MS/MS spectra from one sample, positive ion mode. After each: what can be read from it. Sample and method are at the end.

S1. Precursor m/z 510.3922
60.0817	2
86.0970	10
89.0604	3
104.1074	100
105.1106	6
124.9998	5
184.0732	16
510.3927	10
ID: LPC O-18:0, C26H56NO6P, [M+H]+ (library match). Branching and the place of the chain on the backbone are not determined. Class: ether lysophosphatidylcholine. RT = 448 s CE 30.
Peak assignments: m/z 510.3927 C26H57NO6P+ precursor | m/z 184.0732 C5H15NO4P+ | m/z 124.9998 C2H6O4P+ | m/z 104.1074 C5H14NO+ | m/z 86.0970 C5H12N+ | m/z 60.0817 C3H10N+

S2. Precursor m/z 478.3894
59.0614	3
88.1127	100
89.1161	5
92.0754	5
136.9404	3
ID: Ion formula C29H52NO4+; adduct and structure open. RT = 502 s CE 30.
Peak assignments: m/z 88.1127 C5H14N+

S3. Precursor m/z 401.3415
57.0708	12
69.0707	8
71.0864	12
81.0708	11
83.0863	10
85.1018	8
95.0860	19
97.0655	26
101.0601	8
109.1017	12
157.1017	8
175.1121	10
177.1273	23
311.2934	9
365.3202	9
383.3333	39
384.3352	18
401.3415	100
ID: Ion formula C27H45O2+; adduct and structure open. Likely class: Steroids and steroid derivatives. RT = 495 s CE 30.
Peak assignments: m/z 401.3415 C27H45O2+ precursor | m/z 383.3333 C27H43O+ (loss of H2O) | m/z 365.3202 C27H41+ (loss of 2 H2O) | m/z 177.1273 C12H17O+ | m/z 175.1121 C12H15O+ | m/z 157.1017 C12H13+ | m/z 109.1017 C8H13+ | m/z 101.0601 C5H9O2+ | m/z 97.0655 C6H9O+ | m/z 95.0860 C7H11+ | m/z 85.1018 C6H13+ | m/z 83.0863 C6H11+ | m/z 81.0708 C6H9+ | m/z 71.0864 C5H11+ | m/z 69.0707 C5H9+ | m/z 57.0708 C4H9+

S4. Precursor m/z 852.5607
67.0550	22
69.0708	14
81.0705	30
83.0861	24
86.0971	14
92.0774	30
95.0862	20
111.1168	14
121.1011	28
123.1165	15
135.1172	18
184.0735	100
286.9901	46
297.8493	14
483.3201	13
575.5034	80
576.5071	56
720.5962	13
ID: Ion formula C43H83NO13P+; adduct and structure open. Likely class: Glycerophospholipids. RT = 515 s CE 30.
Peak assignments: m/z 720.5962 C40H83NO7P+ | m/z 575.5034 C37H67O4+ | m/z 483.3201 C23H47O10+ | m/z 184.0735 C5H15NO4P+ | m/z 135.1172 C10H15+ | m/z 123.1165 C9H15+ | m/z 121.1011 C9H13+ | m/z 111.1168 C8H15+ | m/z 95.0862 C7H11+ | m/z 83.0861 C6H11+ | m/z 81.0705 C6H9+ | m/z 69.0708 C5H9+ | m/z 67.0550 C5H7+

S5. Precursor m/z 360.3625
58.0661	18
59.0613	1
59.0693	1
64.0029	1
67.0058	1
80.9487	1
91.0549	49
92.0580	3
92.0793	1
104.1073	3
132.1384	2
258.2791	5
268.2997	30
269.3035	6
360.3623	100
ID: Cetalkonium, CCCCCCCCCCCCCCCC[N+](C)(C)Cc1ccccc1 or a close isomer (C25H46N, [M]+). RT = 425 s CE 30.
Peak assignments: m/z 360.3623 C25H46N+ precursor | m/z 91.0549 C7H7+ | m/z 58.0661 C3H8N+
Ranked candidates for C25H46N [M]+: Cetalkonium, CCCCCCCCCCCCCCCC[N+](C)(C)Cc1ccccc1 (95%) | something else (5%)

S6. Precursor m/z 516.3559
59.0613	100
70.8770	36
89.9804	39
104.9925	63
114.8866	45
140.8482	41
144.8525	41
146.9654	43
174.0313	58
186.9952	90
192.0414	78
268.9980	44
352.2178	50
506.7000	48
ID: Unassigned. RT = 483 s CE 30.

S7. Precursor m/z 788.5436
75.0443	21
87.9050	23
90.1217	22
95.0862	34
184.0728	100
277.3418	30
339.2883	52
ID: Ion formula C42H79NO10P+; adduct and structure open. Likely class: Glycerophospholipids. RT = 497 s CE 30.
Peak assignments: m/z 184.0728 C9H12O4+• | m/z 95.0862 C7H11+ | m/z 75.0443 C3H7O2+

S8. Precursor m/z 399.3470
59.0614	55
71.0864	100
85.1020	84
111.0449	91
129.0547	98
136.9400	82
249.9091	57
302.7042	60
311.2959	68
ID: Ion C24H47O4+, likely [M+H]+ of C24H46O4; structure open. Likely class: Fatty Acyls. RT = 513 s CE 30.
Peak assignments: m/z 311.2959 C20H39O2+ (loss of C4H8O2) | m/z 129.0547 C6H9O3+ | m/z 111.0449 C6H7O2+ | m/z 85.1020 C6H13+ | m/z 71.0864 C5H11+

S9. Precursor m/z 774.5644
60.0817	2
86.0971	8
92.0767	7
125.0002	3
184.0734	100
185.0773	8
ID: Ion formula C42H81NO9P+; adduct and structure open. Likely class: Glycerophospholipids. RT = 504 s CE 30.
Peak assignments: m/z 184.0734 C5H15NO4P+ | m/z 86.0971 C5H12N+

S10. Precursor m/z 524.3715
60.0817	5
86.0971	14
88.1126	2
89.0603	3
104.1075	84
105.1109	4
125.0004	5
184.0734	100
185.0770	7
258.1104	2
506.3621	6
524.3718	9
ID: lysophosphatidylcholine; LPC 18:0; C26H54NO7P; [M+H]+. RT = 425 s CE 30.
Peak assignments: m/z 524.3718 C26H55NO7P+ precursor | m/z 506.3621 C26H53NO6P+ (loss of H2O) | m/z 184.0734 C5H15NO4P+ | m/z 125.0004 C2H6O4P+ | m/z 104.1075 C5H14NO+ | m/z 86.0971 C5H12N+ | m/z 60.0817 C3H10N+

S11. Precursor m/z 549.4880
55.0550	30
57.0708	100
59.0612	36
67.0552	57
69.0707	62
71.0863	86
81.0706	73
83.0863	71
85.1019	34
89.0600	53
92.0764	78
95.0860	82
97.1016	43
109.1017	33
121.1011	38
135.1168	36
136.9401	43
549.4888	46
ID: Ion C35H65O4+, likely [M+H-H2O]+ of C35H66O5; structure open. Likely class: Glycerolipids. RT = 513 s CE 30.
Peak assignments: m/z 549.4888 C35H65O4+ precursor | m/z 135.1168 C10H15+ | m/z 121.1011 C9H13+ | m/z 109.1017 C8H13+ | m/z 97.1016 C7H13+ | m/z 95.0860 C7H11+ | m/z 85.1019 C6H13+ | m/z 83.0863 C6H11+ | m/z 81.0706 C6H9+ | m/z 71.0863 C5H11+ | m/z 69.0707 C5H9+ | m/z 67.0552 C5H7+ | m/z 57.0708 C4H9+ | m/z 55.0550 C4H7+

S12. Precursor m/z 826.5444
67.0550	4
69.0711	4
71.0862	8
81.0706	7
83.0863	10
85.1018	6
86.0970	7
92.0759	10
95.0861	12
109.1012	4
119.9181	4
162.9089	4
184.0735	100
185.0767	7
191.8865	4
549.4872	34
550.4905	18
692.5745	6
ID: Ion formula C41H81NO13P+; adduct and structure open. Another ion of the same compound would help confirm this. RT = 513 s CE 30.
Peak assignments: m/z 184.0735 C5H15NO4P+ | m/z 109.1012 C8H13+ | m/z 95.0861 C7H11+ | m/z 85.1018 C6H13+ | m/z 83.0863 C6H11+ | m/z 81.0706 C6H9+ | m/z 71.0862 C5H11+ | m/z 69.0711 C5H9+

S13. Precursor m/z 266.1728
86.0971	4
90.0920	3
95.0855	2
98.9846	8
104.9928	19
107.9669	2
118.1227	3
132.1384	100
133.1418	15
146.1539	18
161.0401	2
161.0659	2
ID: Ion formula C13H25NNaO3+; adduct and structure open. Another ion of the same compound would help confirm this. RT = 472 s CE 30.
Peak assignments: m/z 146.1539 C8H20NO+ | m/z 132.1384 C7H18NO+

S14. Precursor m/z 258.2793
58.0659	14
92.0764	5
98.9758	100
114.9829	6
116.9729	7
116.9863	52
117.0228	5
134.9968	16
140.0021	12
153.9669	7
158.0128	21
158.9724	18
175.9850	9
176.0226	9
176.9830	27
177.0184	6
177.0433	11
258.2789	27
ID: No annotation. RT = 470 s CE 30.

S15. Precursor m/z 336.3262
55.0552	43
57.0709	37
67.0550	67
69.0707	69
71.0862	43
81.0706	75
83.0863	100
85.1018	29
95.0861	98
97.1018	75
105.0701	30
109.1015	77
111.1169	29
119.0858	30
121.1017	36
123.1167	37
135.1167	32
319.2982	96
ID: Ion formula C22H42NO+; adduct and structure open. RT = 498 s CE 30.
Peak assignments: m/z 135.1167 C10H15+ | m/z 123.1167 C9H15+ | m/z 121.1017 C9H13+ | m/z 119.0858 C9H11+ | m/z 111.1169 C8H15+ | m/z 109.1015 C8H13+ | m/z 105.0701 C8H9+ | m/z 97.1018 C7H13+ | m/z 95.0861 C7H11+ | m/z 85.1018 C6H13+ | m/z 83.0863 C6H11+ | m/z 81.0706 C6H9+ | m/z 71.0862 C5H11+ | m/z 69.0707 C5H9+ | m/z 67.0550 C5H7+ | m/z 57.0709 C4H9+ | m/z 55.0552 C4H7+

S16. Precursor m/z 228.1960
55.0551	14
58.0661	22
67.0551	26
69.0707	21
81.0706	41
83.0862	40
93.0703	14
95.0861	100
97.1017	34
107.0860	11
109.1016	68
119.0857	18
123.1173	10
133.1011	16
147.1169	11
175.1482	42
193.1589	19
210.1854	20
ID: Ion formula C13H26NO2+; adduct and structure open. Likely class: Fatty Acyls. RT = 456 s CE 30.
Peak assignments: m/z 210.1854 C13H24NO+ (loss of H2O) | m/z 193.1589 C13H21O+ (loss of H2O + NH3) | m/z 175.1482 C13H19+ (loss of 2 H2O + NH3) | m/z 147.1169 C11H15+ (loss of C2H11NO2) | m/z 133.1011 C10H13+ (loss of C3H13NO2) | m/z 123.1173 C9H15+ | m/z 119.0857 C9H11+ | m/z 109.1016 C8H13+ | m/z 107.0860 C8H11+ | m/z 97.1017 C7H13+ | m/z 95.0861 C7H11+ | m/z 93.0703 C7H9+ | m/z 83.0862 C6H11+ | m/z 81.0706 C6H9+ | m/z 69.0707 C5H9+ | m/z 67.0551 C5H7+ | m/z 58.0661 C3H8N+ | m/z 55.0551 C4H7+

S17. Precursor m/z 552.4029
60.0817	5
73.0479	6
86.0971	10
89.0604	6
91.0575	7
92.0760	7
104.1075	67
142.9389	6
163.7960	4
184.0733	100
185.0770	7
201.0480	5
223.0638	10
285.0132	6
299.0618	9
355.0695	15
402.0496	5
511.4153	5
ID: lysophosphatidylcholine; LPC 20:0; C28H58NO7P; [M+H]+. RT = 432 s CE 30.
Peak assignments: m/z 184.0733 C5H15NO4P+ | m/z 104.1075 C5H14NO+ | m/z 86.0971 C5H12N+ | m/z 60.0817 C3H10N+

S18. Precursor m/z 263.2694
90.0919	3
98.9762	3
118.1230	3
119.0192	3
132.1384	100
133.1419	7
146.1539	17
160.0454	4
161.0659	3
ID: Ion formula C14H35N2O2+; adduct and structure open. Likely class: Organonitrogen compounds. Another ion of the same compound would help confirm this. RT = 456 s CE 30.
Peak assignments: m/z 146.1539 C8H20NO+ | m/z 132.1384 C7H18NO+

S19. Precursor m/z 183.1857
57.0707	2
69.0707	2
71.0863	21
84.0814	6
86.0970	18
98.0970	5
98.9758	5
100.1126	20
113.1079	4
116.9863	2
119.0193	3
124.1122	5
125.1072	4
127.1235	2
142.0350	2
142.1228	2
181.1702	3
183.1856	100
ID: Ion formula C11H23N2+; adduct and structure open. RT = 457 s CE 30.
Peak assignments: m/z 183.1856 C11H23N2+ precursor | m/z 127.1235 C7H15N2+ (loss of C4H8) | m/z 125.1072 C7H13N2+ (loss of C4H10) | m/z 124.1122 C8H14N+ (loss of C3H9N) | m/z 113.1079 C6H13N2+ (loss of C5H10) | m/z 100.1126 C6H14N+ (loss of C5H9N) | m/z 98.0970 C6H12N+ (loss of C5H11N) | m/z 86.0970 C5H12N+ (loss of C6H11N) | m/z 84.0814 C5H10N+ (loss of C6H13N) | m/z 71.0863 C5H11+ | m/z 69.0707 C5H9+ | m/z 57.0707 C4H9+

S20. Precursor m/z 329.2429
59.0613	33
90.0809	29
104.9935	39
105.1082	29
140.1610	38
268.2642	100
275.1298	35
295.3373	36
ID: Unassigned. RT = 481 s CE 30.

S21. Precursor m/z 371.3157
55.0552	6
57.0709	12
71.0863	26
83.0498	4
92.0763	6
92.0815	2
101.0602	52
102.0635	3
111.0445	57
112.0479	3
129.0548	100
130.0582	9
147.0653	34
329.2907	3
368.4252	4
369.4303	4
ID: Di(2-ethylhexyl) adipate, C22H42O4, [M+H]+, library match (level 2). SMILES C(C)CCC(CC)COC(=O)CCCCC(=O)OCC(CC)CCCC. Compound class: Lipids and lipid-like molecules / Fatty Acyls. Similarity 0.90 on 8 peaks. RT = 506 s CE 30.
Peak assignments: m/z 147.0653 C6H11O4+ | m/z 129.0548 C6H9O3+ | m/z 111.0445 C6H7O2+ | m/z 101.0602 C5H9O2+ | m/z 83.0498 C5H7O+ | m/z 71.0863 C5H11+ | m/z 57.0709 C4H9+ | m/z 55.0552 C4H7+

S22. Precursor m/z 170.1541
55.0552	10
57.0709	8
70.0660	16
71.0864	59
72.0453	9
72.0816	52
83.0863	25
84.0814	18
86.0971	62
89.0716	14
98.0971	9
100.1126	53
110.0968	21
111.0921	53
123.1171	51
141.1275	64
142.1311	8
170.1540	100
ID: Ion formula C10H20NO+; adduct and structure open. RT = 479 s CE 30.
Peak assignments: m/z 170.1540 C10H20NO+ precursor | m/z 141.1275 C9H17O+ (loss of CH3N) | m/z 123.1171 C9H15+ (loss of CH5NO) | m/z 110.0968 C7H12N+ (loss of C3H8O) | m/z 100.1126 C6H14N+ (loss of C4H6O) | m/z 98.0971 C6H12N+ (loss of C4H8O) | m/z 86.0971 C5H12N+ (loss of C5H8O) | m/z 84.0814 C5H10N+ (loss of C5H10O) | m/z 83.0863 C6H11+ (loss of C4H9NO) | m/z 72.0816 C4H10N+ (loss of C6H10O) | m/z 72.0453 C3H6NO+ (loss of C7H14) | m/z 71.0864 C5H11+ (loss of C5H9NO) | m/z 70.0660 C4H8N+ | m/z 57.0709 C4H9+ | m/z 55.0552 C4H7+

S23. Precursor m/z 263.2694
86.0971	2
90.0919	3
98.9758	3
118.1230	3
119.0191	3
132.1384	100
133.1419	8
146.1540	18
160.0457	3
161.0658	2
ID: Ion formula C14H35N2O2+; adduct and structure open. Likely class: Organonitrogen compounds. Another ion of the same compound would help confirm this. RT = 493 s CE 30.
Peak assignments: m/z 146.1540 C8H20NO+ | m/z 132.1384 C7H18NO+

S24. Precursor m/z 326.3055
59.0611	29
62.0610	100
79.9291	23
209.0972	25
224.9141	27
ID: [M+H]+ of NAE 18:1, C20H39NO2 (rule-based lipid annotation). The chain is known only by its carbons and double bonds. RT = 431 s CE 30.
Peak assignments: m/z 62.0610 C2H8NO+

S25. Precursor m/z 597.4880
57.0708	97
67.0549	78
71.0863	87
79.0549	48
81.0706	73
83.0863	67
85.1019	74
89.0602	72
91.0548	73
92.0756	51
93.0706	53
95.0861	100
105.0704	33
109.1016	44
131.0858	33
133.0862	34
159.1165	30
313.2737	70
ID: Ion formula C39H65O4+; adduct and structure open. RT = 504 s CE 30.
Peak assignments: m/z 313.2737 C19H37O3+ | m/z 159.1165 C12H15+ | m/z 131.0858 C10H11+ | m/z 109.1016 C8H13+ | m/z 105.0704 C8H9+ | m/z 95.0861 C7H11+ | m/z 93.0706 C7H9+ | m/z 91.0548 C7H7+ | m/z 85.1019 C6H13+ | m/z 83.0863 C6H11+ | m/z 81.0706 C6H9+ | m/z 79.0549 C6H7+ | m/z 71.0863 C5H11+ | m/z 67.0549 C5H7+ | m/z 57.0708 C4H9+

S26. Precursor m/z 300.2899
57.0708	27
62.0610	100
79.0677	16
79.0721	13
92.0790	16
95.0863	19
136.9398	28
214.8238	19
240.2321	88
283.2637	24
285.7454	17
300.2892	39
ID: Lipid: NAE 16:0 (C18H37NO2, [M+H]+). RT = 420 s CE 30.
Peak assignments: m/z 300.2892 C18H38NO2+ precursor | m/z 283.2637 C18H35O2+ (loss of NH3) | m/z 240.2321 C15H30NO+ (loss of C3H8O) | m/z 95.0863 C7H11+ | m/z 62.0610 C2H8NO+ | m/z 57.0708 C4H9+

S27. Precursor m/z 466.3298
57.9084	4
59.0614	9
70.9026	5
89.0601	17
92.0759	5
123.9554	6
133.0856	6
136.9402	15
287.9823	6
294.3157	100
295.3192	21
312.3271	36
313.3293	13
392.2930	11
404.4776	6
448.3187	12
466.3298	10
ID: Ion C23H49NO6P+, likely [M+H]+ of C23H48NO6P; structure open. Likely class: Glycerophospholipids. RT = 454 s CE 30.
Peak assignments: m/z 466.3298 C23H49NO6P+ precursor | m/z 448.3187 C23H47NO5P+ (loss of H2O) | m/z 392.2930 C20H43NO4P+ (loss of C3H6O2) | m/z 312.3271 C20H42NO+ | m/z 294.3157 C20H40N+

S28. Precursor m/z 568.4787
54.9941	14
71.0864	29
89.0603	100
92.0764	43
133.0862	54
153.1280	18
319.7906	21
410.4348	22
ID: Ion C30H66NO8+, likely [M+NH4]+ of C30H62O8; structure open. RT = 463 s CE 30.
Peak assignments: m/z 153.1280 C10H17O+ | m/z 71.0864 C5H11+
Ranked candidates for C30H62O8 [M+NH4]+: CCCCCCCCCCCCCCCCOCCOCCOCCOCCOCCOCCOCCO (51%) | something else (49%)

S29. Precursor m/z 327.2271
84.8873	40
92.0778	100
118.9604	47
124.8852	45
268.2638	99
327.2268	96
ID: Not annotated. RT = 437 s CE 30.

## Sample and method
Source: Homo sapiens
Acquired on: Thermo Q Exactive Orbitrap
Run details: material: cultured cells; genotype: IFITM3 overexpression; strain: THP1; group: THP1 Oe-IFITM3; chromatography: Reversed phase; ACQUITY UPLC HSS T3 (150 x 2.1mm,1.8um)
Dataset: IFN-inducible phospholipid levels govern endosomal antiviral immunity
